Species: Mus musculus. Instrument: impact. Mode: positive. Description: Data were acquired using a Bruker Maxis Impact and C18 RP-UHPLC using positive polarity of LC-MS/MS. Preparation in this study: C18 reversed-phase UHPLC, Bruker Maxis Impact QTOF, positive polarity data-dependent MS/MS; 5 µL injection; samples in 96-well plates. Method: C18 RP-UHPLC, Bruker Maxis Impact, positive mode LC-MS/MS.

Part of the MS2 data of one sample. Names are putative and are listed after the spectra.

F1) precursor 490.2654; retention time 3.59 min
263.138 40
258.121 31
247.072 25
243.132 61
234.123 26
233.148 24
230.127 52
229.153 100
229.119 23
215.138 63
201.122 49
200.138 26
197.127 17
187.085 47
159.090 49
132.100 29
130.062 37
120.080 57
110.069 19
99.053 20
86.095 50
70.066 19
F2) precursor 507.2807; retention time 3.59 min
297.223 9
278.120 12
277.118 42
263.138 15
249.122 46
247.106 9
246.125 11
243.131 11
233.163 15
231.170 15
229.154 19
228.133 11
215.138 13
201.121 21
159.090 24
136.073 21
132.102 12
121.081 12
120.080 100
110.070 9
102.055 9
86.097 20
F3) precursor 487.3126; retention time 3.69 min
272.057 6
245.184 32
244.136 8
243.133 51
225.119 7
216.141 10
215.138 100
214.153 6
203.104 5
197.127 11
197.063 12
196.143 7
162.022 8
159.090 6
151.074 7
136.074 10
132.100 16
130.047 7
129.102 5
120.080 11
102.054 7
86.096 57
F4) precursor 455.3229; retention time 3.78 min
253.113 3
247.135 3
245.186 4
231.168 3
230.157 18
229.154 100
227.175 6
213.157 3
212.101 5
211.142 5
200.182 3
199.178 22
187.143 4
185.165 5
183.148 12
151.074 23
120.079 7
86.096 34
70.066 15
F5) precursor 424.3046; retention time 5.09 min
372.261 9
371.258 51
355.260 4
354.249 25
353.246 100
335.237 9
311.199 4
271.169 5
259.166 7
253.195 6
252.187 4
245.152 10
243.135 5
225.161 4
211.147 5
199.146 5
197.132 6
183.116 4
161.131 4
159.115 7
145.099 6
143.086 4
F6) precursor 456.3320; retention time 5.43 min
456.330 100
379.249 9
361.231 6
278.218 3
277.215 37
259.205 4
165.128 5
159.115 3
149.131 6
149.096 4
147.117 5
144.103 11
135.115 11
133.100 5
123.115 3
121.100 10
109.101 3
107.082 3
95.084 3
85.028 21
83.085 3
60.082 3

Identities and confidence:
F1 (490.2654): Likely formula C24H35N5O6 ([M+H]+, ion C24H36N5O6+).
Peak assignments: m/z 86.095 C5H12N+; m/z 110.069 C5H8N3+; m/z 159.090 C10H11N2+; m/z 187.085 C11H11N2O+; m/z 197.127 C10H17N2O2+; m/z 200.138 C9H18N3O2+; m/z 201.122 C9H17N2O3+; m/z 215.138 C10H19N2O3+; m/z 229.153 C11H21N2O3+; m/z 230.127 C13H16N3O+; m/z 233.148 C10H21N2O4+; m/z 234.123 C12H16N3O2+; m/z 243.132 C11H19N2O4+; m/z 247.072 C17H11O2+; m/z 258.121 C14H16N3O2+; m/z 263.138 C14H19N2O3+
F2 (507.2807): Likely formula C25H38N4O7 ([M+H]+, ion C25H39N4O7+). Estimated probability 0.90.
Peak assignments: m/z 86.097 C5H12N+; m/z 102.055 C4H8NO2+; m/z 110.070 C5H8N3+; m/z 132.102 C6H14NO2+; m/z 159.090 C10H11N2+; m/z 201.121 C9H17N2O3+; m/z 215.138 C10H19N2O3+; m/z 228.133 C10H18N3O3+; m/z 229.154 C11H21N2O3+; m/z 231.170 C11H23N2O3+; m/z 233.163 C14H21N2O+; m/z 243.131 C11H19N2O4+; m/z 246.125 C18H16N+; m/z 247.106 C13H15N2O3+; m/z 249.122 C13H17N2O3+; m/z 263.138 C14H19N2O3+; m/z 277.118 C14H17N2O4+
F3 (487.3126): Likely formula C23H42N4O7 ([M+H]+, ion C23H43N4O7+).
Peak assignments: m/z 86.096 C5H12N+; m/z 102.054 C4H8NO2+; m/z 129.102 C6H13N2O+; m/z 151.074 C9H11O2+; m/z 159.090 C10H11N2+; m/z 196.143 C10H18N3O+; m/z 197.127 C10H17N2O2+; m/z 214.153 C10H20N3O2+; m/z 215.138 C10H19N2O3+; m/z 243.133 C11H19N2O4+; m/z 245.184 C12H25N2O3+
F4 (455.3229): Likely formula C23H42N4O5 ([M+H]+, ion C23H43N4O5+). Class: Polypeptides. Estimated probability 0.96.
Peak assignments: m/z 86.096 C5H12N+; m/z 151.074 C9H11O2+; m/z 183.148 C10H19N2O+; m/z 199.178 C11H23N2O+; m/z 211.142 C11H19N2O2+; m/z 212.101 C9H14N3O3+; m/z 227.175 C12H23N2O2+; m/z 229.154 C11H21N2O3+
F5 (424.3046): Ion formula C24H42NO5+; adduct and structure open. This ion alone may not settle the call. Estimated probability 0.97.
Peak assignments: m/z 159.115 C12H15+; m/z 161.131 C12H17+; m/z 197.132 C15H17+; m/z 199.146 C15H19+; m/z 211.147 C16H19+; m/z 225.161 C17H21+; m/z 353.246 C24H33O2+
F6 (456.3320): Ion formula C25H46NO6+; adduct and structure open. Class: Fatty Acyls.
Peak assignments: m/z 83.085 C6H11+; m/z 85.028 C4H5O2+; m/z 109.101 C8H13+; m/z 121.100 C9H13+; m/z 133.100 C10H13+; m/z 135.115 C10H15+; m/z 149.096 C10H13O+; m/z 149.131 C11H17+; m/z 159.115 C12H15+; m/z 277.215 C18H29O2+; m/z 456.330 C25H46NO6+ precursor
